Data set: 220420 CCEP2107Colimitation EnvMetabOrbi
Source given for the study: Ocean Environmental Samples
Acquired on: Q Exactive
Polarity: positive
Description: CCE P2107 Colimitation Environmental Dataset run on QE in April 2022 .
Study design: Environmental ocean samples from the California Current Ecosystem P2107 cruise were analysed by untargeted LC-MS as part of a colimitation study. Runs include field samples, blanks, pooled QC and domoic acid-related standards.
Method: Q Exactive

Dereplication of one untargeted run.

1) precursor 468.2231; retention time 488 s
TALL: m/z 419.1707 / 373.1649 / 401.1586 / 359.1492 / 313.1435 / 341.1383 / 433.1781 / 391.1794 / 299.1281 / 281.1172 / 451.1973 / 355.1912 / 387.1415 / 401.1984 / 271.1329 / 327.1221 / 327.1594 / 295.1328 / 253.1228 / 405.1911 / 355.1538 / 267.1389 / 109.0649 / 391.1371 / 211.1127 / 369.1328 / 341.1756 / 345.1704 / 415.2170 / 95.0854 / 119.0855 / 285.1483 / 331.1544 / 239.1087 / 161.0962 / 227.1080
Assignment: Likely formula C23H30O9 ([M+NH4]+, ion C23H34NO9+).
Annotated peaks: m/z 451.1973 C23H31O9+ (NH3 lost); m/z 419.1707 C22H27O8+ (CH7NO lost); m/z 405.1911 C22H29O7+ (CH5NO2 lost); m/z 373.1649 C21H25O6+ (C2H9NO3 lost); m/z 369.1328 C21H21O6+ (C2H13NO3 lost); m/z 359.1492 C20H23O6+; m/z 355.1912 C22H27O4+; m/z 355.1538 C21H23O5+; m/z 345.1704 C20H25O5+; m/z 341.1756 C21H25O4+; m/z 341.1383 C20H21O5+; m/z 331.1544 C19H23O5+; m/z 327.1594 C20H23O4+; m/z 285.1483 C18H21O3+; m/z 271.1329 C17H19O3+; m/z 253.1228 C17H17O2+; m/z 211.1127 C15H15O+; m/z 161.0962 C11H13O+; m/z 119.0855 C9H11+; m/z 109.0649 C7H9O+; m/z 95.0854 C7H11+

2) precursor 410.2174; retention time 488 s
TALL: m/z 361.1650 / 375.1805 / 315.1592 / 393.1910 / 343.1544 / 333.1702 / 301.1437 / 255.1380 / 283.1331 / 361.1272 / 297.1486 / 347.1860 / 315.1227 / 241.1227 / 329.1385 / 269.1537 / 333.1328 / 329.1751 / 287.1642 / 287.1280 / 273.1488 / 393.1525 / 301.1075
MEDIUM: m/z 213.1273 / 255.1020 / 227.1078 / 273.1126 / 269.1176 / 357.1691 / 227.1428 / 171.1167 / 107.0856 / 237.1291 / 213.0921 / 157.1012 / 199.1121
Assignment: Likely formula C21H28O7 ([M+NH4]+, ion C21H32NO7+).
Annotated peaks: m/z 393.1910 C21H29O7+ (NH3 lost); m/z 375.1805 C21H27O6+ (H2O + NH3 lost); m/z 361.1650 C20H25O6+ (CH7NO lost); m/z 357.1691 C21H25O5+ (2 H2O + NH3 lost); m/z 347.1860 C20H27O5+ (CH5NO2 lost); m/z 343.1544 C20H23O5+ (CH9NO2 lost); m/z 333.1702 C19H25O5+ (C2H7NO2 lost); m/z 333.1328 C18H21O6+ (C3H11NO lost); m/z 329.1751 C20H25O4+ (CH7NO3 lost); m/z 329.1385 C19H21O5+ (C2H11NO2 lost); m/z 315.1592 C19H23O4+ (C2H9NO3 lost); m/z 315.1227 C18H19O5+ (C3H13NO2 lost); m/z 301.1437 C18H21O4+; m/z 297.1486 C19H21O3+; m/z 287.1642 C18H23O3+; m/z 283.1331 C18H19O3+; m/z 273.1488 C17H21O3+; m/z 269.1537 C18H21O2+; m/z 227.1428 C16H19O+; m/z 213.1273 C15H17O+; m/z 213.0921 C14H13O2+; m/z 199.1121 C14H15O+; m/z 171.1167 C13H15+; m/z 157.1012 C12H13+; m/z 107.0856 C8H11+

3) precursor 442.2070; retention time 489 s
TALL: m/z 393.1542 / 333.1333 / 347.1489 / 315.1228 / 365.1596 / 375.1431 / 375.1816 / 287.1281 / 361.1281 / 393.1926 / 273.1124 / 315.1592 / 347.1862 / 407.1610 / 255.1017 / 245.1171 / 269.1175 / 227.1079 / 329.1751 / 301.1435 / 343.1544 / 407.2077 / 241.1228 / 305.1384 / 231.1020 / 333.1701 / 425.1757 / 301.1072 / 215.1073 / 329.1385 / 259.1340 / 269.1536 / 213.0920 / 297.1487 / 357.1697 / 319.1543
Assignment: Likely formula C21H28O9 ([M+NH4]+, ion C21H32NO9+).
Annotated peaks: m/z 393.1542 C20H25O8+ (CH7NO lost); m/z 375.1431 C20H23O7+ (CH9NO2 lost); m/z 365.1596 C19H25O7+ (C2H7NO2 lost); m/z 361.1281 C19H21O7+ (C2H11NO2 lost); m/z 347.1862 C20H27O5+ (CH5NO4 lost); m/z 347.1489 C19H23O6+ (C2H9NO3 lost); m/z 343.1544 C20H23O5+ (CH9NO4 lost); m/z 333.1701 C19H25O5+; m/z 333.1333 C18H21O6+; m/z 329.1751 C20H25O4+; m/z 329.1385 C19H21O5+; m/z 319.1543 C18H23O5+; m/z 315.1592 C19H23O4+; m/z 315.1228 C18H19O5+; m/z 305.1384 C17H21O5+; m/z 301.1435 C18H21O4+; m/z 297.1487 C19H21O3+; m/z 269.1536 C18H21O2+; m/z 259.1340 C16H19O3+; m/z 245.1171 C15H17O3+; m/z 241.1228 C16H17O2+; m/z 231.1020 C14H15O3+; m/z 227.1079 C15H15O2+; m/z 215.1073 C14H15O2+; m/z 213.0920 C14H13O2+

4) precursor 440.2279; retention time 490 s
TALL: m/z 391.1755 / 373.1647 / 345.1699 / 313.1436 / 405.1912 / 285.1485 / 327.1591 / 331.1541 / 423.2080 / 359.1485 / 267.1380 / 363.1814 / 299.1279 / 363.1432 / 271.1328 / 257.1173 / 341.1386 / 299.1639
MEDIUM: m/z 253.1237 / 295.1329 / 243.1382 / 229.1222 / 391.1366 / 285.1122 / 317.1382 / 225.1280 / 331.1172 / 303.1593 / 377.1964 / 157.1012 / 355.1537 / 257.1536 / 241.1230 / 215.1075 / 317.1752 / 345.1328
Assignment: Likely formula C22H30O8 ([M+NH4]+, ion C22H34NO8+).
Annotated peaks: m/z 405.1912 C22H29O7+ (H2O + NH3 lost); m/z 391.1755 C21H27O7+ (CH7NO lost); m/z 377.1964 C21H29O6+ (CH5NO2 lost); m/z 373.1647 C21H25O6+ (CH9NO2 lost); m/z 363.1814 C20H27O6+ (C2H7NO2 lost); m/z 363.1432 C19H23O7+ (C3H11NO lost); m/z 359.1485 C20H23O6+ (C2H11NO2 lost); m/z 355.1537 C21H23O5+ (CH11NO3 lost); m/z 345.1699 C20H25O5+ (C2H9NO3 lost); m/z 345.1328 C19H21O6+ (C3H13NO2 lost); m/z 341.1386 C20H21O5+ (C2H13NO3 lost); m/z 331.1541 C19H23O5+; m/z 327.1591 C20H23O4+; m/z 317.1752 C19H25O4+; m/z 313.1436 C19H21O4+; m/z 303.1593 C18H23O4+; m/z 299.1639 C19H23O3+; m/z 295.1329 C19H19O3+; m/z 257.1536 C17H21O2+; m/z 243.1382 C16H19O2+; m/z 241.1230 C16H17O2+; m/z 229.1222 C15H17O2+; m/z 225.1280 C16H17O+; m/z 215.1075 C14H15O2+; m/z 157.1012 C12H13+

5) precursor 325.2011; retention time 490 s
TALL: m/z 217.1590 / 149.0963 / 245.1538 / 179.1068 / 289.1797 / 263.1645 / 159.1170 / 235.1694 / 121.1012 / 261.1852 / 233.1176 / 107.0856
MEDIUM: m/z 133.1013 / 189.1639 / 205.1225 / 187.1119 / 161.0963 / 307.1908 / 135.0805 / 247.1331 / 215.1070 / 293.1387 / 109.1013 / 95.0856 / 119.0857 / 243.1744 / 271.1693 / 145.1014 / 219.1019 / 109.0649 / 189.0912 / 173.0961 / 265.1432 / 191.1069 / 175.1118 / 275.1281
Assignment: Ion formula C18H29O5+; adduct and structure open.
Annotated peaks: m/z 307.1908 C18H27O4+ (H2O lost); m/z 289.1797 C18H25O3+ (2 H2O lost); m/z 271.1693 C18H23O2+ (3 H2O lost); m/z 265.1432 C15H21O4+ (C3H8O lost); m/z 263.1645 C16H23O3+ (C2H6O2 lost); m/z 261.1852 C17H25O2+ (CH2O2 + H2O lost); m/z 247.1331 C15H19O3+ (C3H10O2 lost); m/z 245.1538 C16H21O2+ (C2H8O3 lost); m/z 243.1744 C17H23O+ (CH6O4 lost); m/z 235.1694 C15H23O2+ (C3H6O3 lost); m/z 217.1590 C15H21O+; m/z 205.1225 C13H17O2+; m/z 191.1069 C12H15O2+; m/z 189.1639 C14H21+; m/z 179.1068 C11H15O2+; m/z 175.1118 C12H15O+; m/z 173.0961 C12H13O+; m/z 161.0963 C11H13O+; m/z 159.1170 C12H15+; m/z 149.0963 C10H13O+; m/z 145.1014 C11H13+; m/z 135.0805 C9H11O+; m/z 133.1013 C10H13+; m/z 121.1012 C9H13+; m/z 119.0857 C9H11+; m/z 109.1013 C8H13+; m/z 109.0649 C7H9O+; m/z 107.0856 C8H11+; m/z 95.0856 C7H11+

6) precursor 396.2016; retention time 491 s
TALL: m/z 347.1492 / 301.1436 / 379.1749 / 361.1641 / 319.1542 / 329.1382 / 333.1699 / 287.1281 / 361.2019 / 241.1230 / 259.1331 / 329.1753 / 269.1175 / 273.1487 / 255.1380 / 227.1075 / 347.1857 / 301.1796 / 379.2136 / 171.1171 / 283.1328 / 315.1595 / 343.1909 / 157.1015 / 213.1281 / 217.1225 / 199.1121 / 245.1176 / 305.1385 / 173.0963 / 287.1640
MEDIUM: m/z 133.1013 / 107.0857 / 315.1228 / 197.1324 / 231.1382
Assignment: Likely formula C20H26O7 ([M+NH4]+, ion C20H30NO7+).
Annotated peaks: m/z 379.1749 C20H27O7+ (NH3 lost); m/z 361.1641 C20H25O6+ (H2O + NH3 lost); m/z 347.1492 C19H23O6+ (CH7NO lost); m/z 333.1699 C19H25O5+ (CH5NO2 lost); m/z 329.1382 C19H21O5+ (CH9NO2 lost); m/z 319.1542 C18H23O5+ (C2H7NO2 lost); m/z 315.1595 C19H23O4+ (CH7NO3 lost); m/z 315.1228 C18H19O5+ (C2H11NO2 lost); m/z 305.1385 C17H21O5+ (C3H9NO2 lost); m/z 301.1796 C19H25O3+ (CH5NO4 lost); m/z 301.1436 C18H21O4+ (C2H9NO3 lost); m/z 287.1640 C18H23O3+; m/z 287.1281 C17H19O4+; m/z 283.1328 C18H19O3+; m/z 273.1487 C17H21O3+; m/z 269.1175 C17H17O3+; m/z 259.1331 C16H19O3+; m/z 255.1380 C17H19O2+; m/z 245.1176 C15H17O3+; m/z 231.1382 C15H19O2+; m/z 217.1225 C14H17O2+; m/z 213.1281 C15H17O+; m/z 199.1121 C14H15O+; m/z 197.1324 C15H17+; m/z 173.0963 C12H13O+; m/z 171.1171 C13H15+; m/z 157.1015 C12H13+; m/z 133.1013 C10H13+; m/z 107.0857 C8H11+

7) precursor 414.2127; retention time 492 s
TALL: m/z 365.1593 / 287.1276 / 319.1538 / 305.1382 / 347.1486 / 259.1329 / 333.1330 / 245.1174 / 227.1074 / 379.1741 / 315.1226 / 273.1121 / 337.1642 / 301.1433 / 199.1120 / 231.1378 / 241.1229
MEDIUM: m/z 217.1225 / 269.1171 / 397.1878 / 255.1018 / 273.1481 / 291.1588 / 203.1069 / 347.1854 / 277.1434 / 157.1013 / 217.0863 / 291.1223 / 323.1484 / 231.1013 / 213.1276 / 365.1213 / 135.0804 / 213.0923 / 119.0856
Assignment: Likely formula C20H28O8 ([M+NH4]+, ion C20H32NO8+).
Annotated peaks: m/z 365.1593 C19H25O7+ (CH7NO lost); m/z 347.1486 C19H23O6+ (CH9NO2 lost); m/z 337.1642 C18H25O6+ (C2H7NO2 lost); m/z 333.1330 C18H21O6+ (C2H11NO2 lost); m/z 323.1484 C17H23O6+ (C3H9NO2 lost); m/z 319.1538 C18H23O5+ (C2H9NO3 lost); m/z 315.1226 C18H19O5+ (C2H13NO3 lost); m/z 305.1382 C17H21O5+; m/z 301.1433 C18H21O4+; m/z 291.1588 C17H23O4+; m/z 287.1276 C17H19O4+; m/z 277.1434 C16H21O4+; m/z 273.1481 C17H21O3+; m/z 269.1171 C17H17O3+; m/z 231.1378 C15H19O2+; m/z 227.1074 C15H15O2+; m/z 217.1225 C14H17O2+; m/z 217.0863 C13H13O3+; m/z 213.1276 C15H17O+; m/z 203.1069 C13H15O2+; m/z 199.1120 C14H15O+; m/z 157.1013 C12H13+; m/z 135.0804 C9H11O+; m/z 119.0856 C9H11+

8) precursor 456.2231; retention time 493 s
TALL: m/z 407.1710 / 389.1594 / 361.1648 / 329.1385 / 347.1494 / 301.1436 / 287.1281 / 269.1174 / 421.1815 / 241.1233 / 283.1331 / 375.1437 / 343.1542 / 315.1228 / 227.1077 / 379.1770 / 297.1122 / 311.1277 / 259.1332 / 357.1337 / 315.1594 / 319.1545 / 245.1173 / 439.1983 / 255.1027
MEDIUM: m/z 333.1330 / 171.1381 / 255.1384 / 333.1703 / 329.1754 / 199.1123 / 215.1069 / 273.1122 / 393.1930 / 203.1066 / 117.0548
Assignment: Likely formula C22H30O9 ([M+NH4]+, ion C22H34NO9+).
Annotated peaks: m/z 407.1710 C21H27O8+ (CH7NO lost); m/z 389.1594 C21H25O7+ (CH9NO2 lost); m/z 375.1437 C20H23O7+ (C2H11NO2 lost); m/z 361.1648 C20H25O6+ (C2H9NO3 lost); m/z 357.1337 C20H21O6+ (C2H13NO3 lost); m/z 347.1494 C19H23O6+; m/z 343.1542 C20H23O5+; m/z 333.1703 C19H25O5+; m/z 329.1754 C20H25O4+; m/z 329.1385 C19H21O5+; m/z 319.1545 C18H23O5+; m/z 315.1594 C19H23O4+; m/z 311.1277 C19H19O4+; m/z 259.1332 C16H19O3+; m/z 245.1173 C15H17O3+; m/z 241.1233 C16H17O2+; m/z 227.1077 C15H15O2+; m/z 215.1069 C14H15O2+; m/z 203.1066 C13H15O2+; m/z 199.1123 C14H15O+; m/z 171.1381 C10H19O2+; m/z 117.0548 C5H9O3+

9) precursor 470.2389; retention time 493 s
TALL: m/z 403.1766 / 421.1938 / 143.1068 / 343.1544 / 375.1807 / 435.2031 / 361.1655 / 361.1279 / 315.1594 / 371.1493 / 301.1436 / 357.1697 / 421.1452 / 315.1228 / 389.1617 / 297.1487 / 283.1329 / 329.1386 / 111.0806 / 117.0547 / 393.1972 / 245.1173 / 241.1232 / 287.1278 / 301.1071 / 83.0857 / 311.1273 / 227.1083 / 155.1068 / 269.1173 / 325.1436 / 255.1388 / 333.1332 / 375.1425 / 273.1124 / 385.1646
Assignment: Ion formula C23H36NO9+; adduct and structure open.
Annotated peaks: m/z 403.1766 C22H27O7+ (CH9NO2 lost); m/z 385.1646 C22H25O6+ (CH11NO3 lost); m/z 375.1807 C21H27O6+ (C2H9NO3 lost); m/z 371.1493 C21H23O6+ (C2H13NO3 lost); m/z 361.1655 C20H25O6+; m/z 357.1697 C21H25O5+; m/z 343.1544 C20H23O5+; m/z 325.1436 C20H21O4+; m/z 255.1388 C17H19O2+; m/z 245.1173 C15H17O3+; m/z 241.1232 C16H17O2+; m/z 155.1068 C9H15O2+; m/z 143.1068 C8H15O2+; m/z 117.0547 C5H9O3+; m/z 111.0806 C7H11O+; m/z 83.0857 C6H11+

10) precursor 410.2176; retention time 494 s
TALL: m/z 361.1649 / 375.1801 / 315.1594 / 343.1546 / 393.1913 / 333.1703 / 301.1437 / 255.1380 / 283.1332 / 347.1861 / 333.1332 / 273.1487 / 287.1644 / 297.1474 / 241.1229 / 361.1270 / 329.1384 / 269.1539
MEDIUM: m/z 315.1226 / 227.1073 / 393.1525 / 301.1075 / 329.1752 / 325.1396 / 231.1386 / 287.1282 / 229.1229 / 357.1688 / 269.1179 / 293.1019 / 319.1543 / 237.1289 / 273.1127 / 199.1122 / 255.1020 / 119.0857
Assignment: Likely formula C21H28O7 ([M+NH4]+, ion C21H32NO7+).
Annotated peaks: m/z 393.1913 C21H29O7+ (NH3 lost); m/z 375.1801 C21H27O6+ (H2O + NH3 lost); m/z 361.1649 C20H25O6+ (CH7NO lost); m/z 347.1861 C20H27O5+ (CH5NO2 lost); m/z 343.1546 C20H23O5+ (CH9NO2 lost); m/z 333.1703 C19H25O5+ (C2H7NO2 lost); m/z 333.1332 C18H21O6+ (C3H11NO lost); m/z 329.1752 C20H25O4+ (CH7NO3 lost); m/z 329.1384 C19H21O5+ (C2H11NO2 lost); m/z 319.1543 C18H23O5+ (C3H9NO2 lost); m/z 315.1594 C19H23O4+ (C2H9NO3 lost); m/z 315.1226 C18H19O5+ (C3H13NO2 lost); m/z 301.1437 C18H21O4+; m/z 293.1019 C15H17O6+; m/z 287.1644 C18H23O3+; m/z 283.1332 C18H19O3+; m/z 273.1487 C17H21O3+; m/z 269.1539 C18H21O2+; m/z 231.1386 C15H19O2+; m/z 229.1229 C15H17O2+; m/z 199.1122 C14H15O+; m/z 119.0857 C9H11+

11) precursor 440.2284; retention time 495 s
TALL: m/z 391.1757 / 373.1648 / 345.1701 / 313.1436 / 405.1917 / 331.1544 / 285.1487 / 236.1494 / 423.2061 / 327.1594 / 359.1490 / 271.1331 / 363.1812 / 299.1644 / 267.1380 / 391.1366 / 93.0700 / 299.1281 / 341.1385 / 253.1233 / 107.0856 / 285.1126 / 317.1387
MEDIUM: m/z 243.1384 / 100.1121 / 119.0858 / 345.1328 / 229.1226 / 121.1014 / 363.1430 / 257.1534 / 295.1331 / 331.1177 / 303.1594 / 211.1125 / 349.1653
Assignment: Ion formula C22H34NO8+; adduct and structure open.
Annotated peaks: m/z 405.1917 C22H29O7+ (H2O + NH3 lost); m/z 391.1757 C21H27O7+ (CH7NO lost); m/z 373.1648 C21H25O6+ (CH9NO2 lost); m/z 363.1812 C20H27O6+ (C2H7NO2 lost); m/z 359.1490 C20H23O6+ (C2H11NO2 lost); m/z 349.1653 C19H25O6+ (C3H9NO2 lost); m/z 345.1701 C20H25O5+ (C2H9NO3 lost); m/z 345.1328 C19H21O6+ (C3H13NO2 lost); m/z 341.1385 C20H21O5+ (C2H13NO3 lost); m/z 331.1544 C19H23O5+; m/z 327.1594 C20H23O4+; m/z 313.1436 C19H21O4+; m/z 303.1594 C18H23O4+; m/z 299.1644 C19H23O3+; m/z 295.1331 C19H19O3+; m/z 257.1534 C17H21O2+; m/z 243.1384 C16H19O2+; m/z 236.1494 C10H22NO5+; m/z 229.1226 C15H17O2+; m/z 211.1125 C15H15O+; m/z 121.1014 C9H13+; m/z 119.0858 C9H11+; m/z 107.0856 C8H11+; m/z 93.0700 C7H9+

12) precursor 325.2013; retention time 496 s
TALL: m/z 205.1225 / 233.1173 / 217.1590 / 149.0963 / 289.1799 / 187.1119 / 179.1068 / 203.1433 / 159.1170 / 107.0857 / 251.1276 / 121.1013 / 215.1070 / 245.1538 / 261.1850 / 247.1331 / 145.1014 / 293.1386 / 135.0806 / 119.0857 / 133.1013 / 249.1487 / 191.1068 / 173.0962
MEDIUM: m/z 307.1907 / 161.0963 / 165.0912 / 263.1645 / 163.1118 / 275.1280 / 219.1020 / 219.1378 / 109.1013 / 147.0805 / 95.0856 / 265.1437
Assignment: Ion formula C18H29O5+; adduct and structure open.
Annotated peaks: m/z 307.1907 C18H27O4+ (H2O lost); m/z 289.1799 C18H25O3+ (2 H2O lost); m/z 265.1437 C15H21O4+ (C3H8O lost); m/z 263.1645 C16H23O3+ (C2H6O2 lost); m/z 261.1850 C17H25O2+ (CH2O2 + H2O lost); m/z 251.1276 C14H19O4+ (C4H10O lost); m/z 249.1487 C15H21O3+ (C3H8O2 lost); m/z 247.1331 C15H19O3+ (C3H10O2 lost); m/z 245.1538 C16H21O2+ (C2H8O3 lost); m/z 219.1378 C14H19O2+; m/z 217.1590 C15H21O+; m/z 205.1225 C13H17O2+; m/z 203.1433 C14H19O+; m/z 191.1068 C12H15O2+; m/z 179.1068 C11H15O2+; m/z 173.0962 C12H13O+; m/z 165.0912 C10H13O2+; m/z 163.1118 C11H15O+; m/z 161.0963 C11H13O+; m/z 159.1170 C12H15+; m/z 149.0963 C10H13O+; m/z 147.0805 C10H11O+; m/z 145.1014 C11H13+; m/z 135.0806 C9H11O+; m/z 133.1013 C10H13+; m/z 121.1013 C9H13+; m/z 119.0857 C9H11+; m/z 109.1013 C8H13+; m/z 107.0857 C8H11+; m/z 95.0856 C7H11+

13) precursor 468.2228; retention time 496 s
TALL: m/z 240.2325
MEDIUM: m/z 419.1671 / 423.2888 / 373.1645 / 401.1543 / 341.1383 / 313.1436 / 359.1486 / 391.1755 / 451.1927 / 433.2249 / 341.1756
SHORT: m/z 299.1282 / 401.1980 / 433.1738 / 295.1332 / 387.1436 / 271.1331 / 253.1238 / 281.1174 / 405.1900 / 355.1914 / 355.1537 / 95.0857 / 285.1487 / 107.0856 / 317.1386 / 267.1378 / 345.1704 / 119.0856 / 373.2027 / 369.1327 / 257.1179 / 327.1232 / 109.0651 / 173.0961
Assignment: Ion formula C23H34NO9+; adduct and structure open.
Annotated peaks: m/z 405.1900 C22H29O7+ (CH5NO2 lost); m/z 391.1755 C21H27O7+ (C2H7NO2 lost); m/z 387.1436 C21H23O7+ (C2H11NO2 lost); m/z 373.1645 C21H25O6+ (C2H9NO3 lost); m/z 369.1327 C21H21O6+ (C2H13NO3 lost); m/z 359.1486 C20H23O6+; m/z 355.1914 C22H27O4+; m/z 355.1537 C21H23O5+; m/z 345.1704 C20H25O5+; m/z 341.1756 C21H25O4+; m/z 341.1383 C20H21O5+; m/z 317.1386 C18H21O5+; m/z 285.1487 C18H21O3+; m/z 271.1331 C17H19O3+; m/z 257.1179 C16H17O3+; m/z 240.2325 C15H30NO+; m/z 173.0961 C12H13O+; m/z 119.0856 C9H11+; m/z 109.0651 C7H9O+; m/z 107.0856 C8H11+; m/z 95.0857 C7H11+

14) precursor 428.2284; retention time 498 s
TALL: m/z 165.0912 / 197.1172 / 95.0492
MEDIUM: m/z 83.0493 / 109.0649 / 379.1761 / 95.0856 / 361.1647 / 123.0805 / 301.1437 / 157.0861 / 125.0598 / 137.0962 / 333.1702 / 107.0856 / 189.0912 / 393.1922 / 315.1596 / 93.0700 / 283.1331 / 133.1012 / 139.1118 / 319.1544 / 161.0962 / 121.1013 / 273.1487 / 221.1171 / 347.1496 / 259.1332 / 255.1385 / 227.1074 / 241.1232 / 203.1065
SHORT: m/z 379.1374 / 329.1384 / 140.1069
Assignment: Likely formula C21H30O8 ([M+NH4]+, ion C21H34NO8+).
Annotated peaks: m/z 393.1922 C21H29O7+ (H2O + NH3 lost); m/z 379.1761 C20H27O7+ (CH7NO lost); m/z 361.1647 C20H25O6+ (CH9NO2 lost); m/z 347.1496 C19H23O6+ (C2H11NO2 lost); m/z 333.1702 C19H25O5+ (C2H9NO3 lost); m/z 329.1384 C19H21O5+ (C2H13NO3 lost); m/z 319.1544 C18H23O5+; m/z 315.1596 C19H23O4+; m/z 301.1437 C18H21O4+; m/z 283.1331 C18H19O3+; m/z 227.1074 C15H15O2+; m/z 221.1171 C13H17O3+; m/z 203.1065 C13H15O2+; m/z 197.1172 C11H17O3+; m/z 189.0912 C12H13O2+; m/z 165.0912 C10H13O2+; m/z 161.0962 C11H13O+; m/z 157.0861 C8H13O3+; m/z 139.1118 C9H15O+; m/z 137.0962 C9H13O+; m/z 133.1012 C10H13+; m/z 125.0598 C7H9O2+; m/z 123.0805 C8H11O+; m/z 121.1013 C9H13+; m/z 109.0649 C7H9O+; m/z 107.0856 C8H11+; m/z 95.0856 C7H11+; m/z 95.0492 C6H7O+; m/z 93.0700 C7H9+; m/z 83.0493 C5H7O+

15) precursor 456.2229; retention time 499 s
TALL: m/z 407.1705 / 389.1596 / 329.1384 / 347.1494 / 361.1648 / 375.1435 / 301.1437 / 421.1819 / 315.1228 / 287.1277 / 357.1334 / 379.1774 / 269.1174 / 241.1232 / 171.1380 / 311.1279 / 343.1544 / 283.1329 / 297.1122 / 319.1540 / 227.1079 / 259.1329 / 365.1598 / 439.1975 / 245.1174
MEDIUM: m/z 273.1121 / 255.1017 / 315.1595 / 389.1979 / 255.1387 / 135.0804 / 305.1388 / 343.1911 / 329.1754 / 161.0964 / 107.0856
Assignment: Likely formula C22H30O9 ([M+NH4]+, ion C22H34NO9+).
Annotated peaks: m/z 439.1975 C22H31O9+ (NH3 lost); m/z 407.1705 C21H27O8+ (CH7NO lost); m/z 389.1596 C21H25O7+ (CH9NO2 lost); m/z 375.1435 C20H23O7+ (C2H11NO2 lost); m/z 365.1598 C19H25O7+ (C3H9NO2 lost); m/z 361.1648 C20H25O6+ (C2H9NO3 lost); m/z 357.1334 C20H21O6+ (C2H13NO3 lost); m/z 347.1494 C19H23O6+; m/z 343.1911 C21H27O4+; m/z 343.1544 C20H23O5+; m/z 329.1754 C20H25O4+; m/z 329.1384 C19H21O5+; m/z 319.1540 C18H23O5+; m/z 315.1595 C19H23O4+; m/z 311.1279 C19H19O4+; m/z 305.1388 C17H21O5+; m/z 259.1329 C16H19O3+; m/z 245.1174 C15H17O3+; m/z 241.1232 C16H17O2+; m/z 171.1380 C10H19O2+; m/z 161.0964 C11H13O+; m/z 135.0804 C9H11O+; m/z 107.0856 C8H11+

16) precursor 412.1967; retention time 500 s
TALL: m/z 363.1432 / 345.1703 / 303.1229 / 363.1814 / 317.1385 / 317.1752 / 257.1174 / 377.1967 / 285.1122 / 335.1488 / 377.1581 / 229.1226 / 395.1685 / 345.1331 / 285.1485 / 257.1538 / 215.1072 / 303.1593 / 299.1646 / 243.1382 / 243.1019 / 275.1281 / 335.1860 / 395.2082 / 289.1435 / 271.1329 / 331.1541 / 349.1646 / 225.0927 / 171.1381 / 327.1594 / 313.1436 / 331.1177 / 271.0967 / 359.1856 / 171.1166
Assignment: Likely formula C20H26O8 ([M+NH4]+, ion C20H30NO8+).
Annotated peaks: m/z 363.1432 C19H23O7+ (CH7NO lost); m/z 349.1646 C19H25O6+ (CH5NO2 lost); m/z 345.1331 C19H21O6+ (CH9NO2 lost); m/z 335.1860 C19H27O5+ (CH3NO3 lost); m/z 335.1488 C18H23O6+ (C2H7NO2 lost); m/z 331.1541 C19H23O5+ (CH7NO3 lost); m/z 331.1177 C18H19O6+ (C2H11NO2 lost); m/z 317.1752 C19H25O4+ (CH5NO4 lost); m/z 317.1385 C18H21O5+ (C2H9NO3 lost); m/z 313.1436 C19H21O4+ (CH9NO4 lost); m/z 303.1593 C18H23O4+; m/z 303.1229 C17H19O5+; m/z 299.1646 C19H23O3+; m/z 289.1435 C17H21O4+; m/z 285.1485 C18H21O3+; m/z 285.1122 C17H17O4+; m/z 275.1281 C16H19O4+; m/z 271.1329 C17H19O3+; m/z 257.1538 C17H21O2+; m/z 243.1382 C16H19O2+; m/z 229.1226 C15H17O2+; m/z 215.1072 C14H15O2+; m/z 171.1381 C10H19O2+; m/z 171.1166 C13H15+

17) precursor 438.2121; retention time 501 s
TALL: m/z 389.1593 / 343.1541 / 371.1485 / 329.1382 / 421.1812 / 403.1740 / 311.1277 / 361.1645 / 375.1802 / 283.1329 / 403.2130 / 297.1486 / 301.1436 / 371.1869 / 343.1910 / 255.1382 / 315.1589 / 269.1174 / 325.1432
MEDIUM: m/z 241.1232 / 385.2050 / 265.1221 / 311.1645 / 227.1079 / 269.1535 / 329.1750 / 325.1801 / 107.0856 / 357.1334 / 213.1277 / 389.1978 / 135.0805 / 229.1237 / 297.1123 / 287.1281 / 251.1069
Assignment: Likely formula C22H28O8 ([M+NH4]+, ion C22H32NO8+).
Annotated peaks: m/z 389.1593 C21H25O7+ (CH7NO lost); m/z 375.1802 C21H27O6+ (CH5NO2 lost); m/z 371.1485 C21H23O6+ (CH9NO2 lost); m/z 361.1645 C20H25O6+ (C2H7NO2 lost); m/z 357.1334 C20H21O6+ (C2H11NO2 lost); m/z 343.1910 C21H27O4+ (CH5NO4 lost); m/z 343.1541 C20H23O5+ (C2H9NO3 lost); m/z 329.1750 C20H25O4+; m/z 329.1382 C19H21O5+; m/z 325.1801 C21H25O3+; m/z 325.1432 C20H21O4+; m/z 315.1589 C19H23O4+; m/z 311.1645 C20H23O3+; m/z 311.1277 C19H19O4+; m/z 301.1436 C18H21O4+; m/z 297.1486 C19H21O3+; m/z 287.1281 C17H19O4+; m/z 269.1535 C18H21O2+; m/z 255.1382 C17H19O2+; m/z 241.1232 C16H17O2+; m/z 213.1277 C15H17O+; m/z 135.0805 C9H11O+; m/z 107.0856 C8H11+

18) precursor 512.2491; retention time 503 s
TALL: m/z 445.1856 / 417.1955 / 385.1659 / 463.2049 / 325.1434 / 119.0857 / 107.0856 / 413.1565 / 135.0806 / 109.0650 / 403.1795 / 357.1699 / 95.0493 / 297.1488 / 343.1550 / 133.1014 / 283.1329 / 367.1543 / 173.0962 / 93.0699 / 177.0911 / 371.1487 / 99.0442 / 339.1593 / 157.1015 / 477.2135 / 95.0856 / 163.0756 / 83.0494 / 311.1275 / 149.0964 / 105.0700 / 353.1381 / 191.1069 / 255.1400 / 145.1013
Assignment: Likely formula C25H34O10 ([M+NH4]+, ion C25H38NO10+).
Annotated peaks: m/z 477.2135 C25H33O9+ (H2O + NH3 lost); m/z 445.1856 C24H29O8+ (CH9NO2 lost); m/z 385.1659 C22H25O6+; m/z 367.1543 C22H23O5+; m/z 191.1069 C12H15O2+; m/z 177.0911 C11H13O2+; m/z 173.0962 C12H13O+; m/z 163.0756 C10H11O2+; m/z 157.1015 C12H13+; m/z 149.0964 C10H13O+; m/z 145.1013 C11H13+; m/z 135.0806 C9H11O+; m/z 133.1014 C10H13+; m/z 119.0857 C9H11+; m/z 109.0650 C7H9O+; m/z 107.0856 C8H11+; m/z 105.0700 C8H9+; m/z 99.0442 C5H7O2+; m/z 95.0856 C7H11+; m/z 95.0493 C6H7O+; m/z 93.0699 C7H9+; m/z 83.0494 C5H7O+
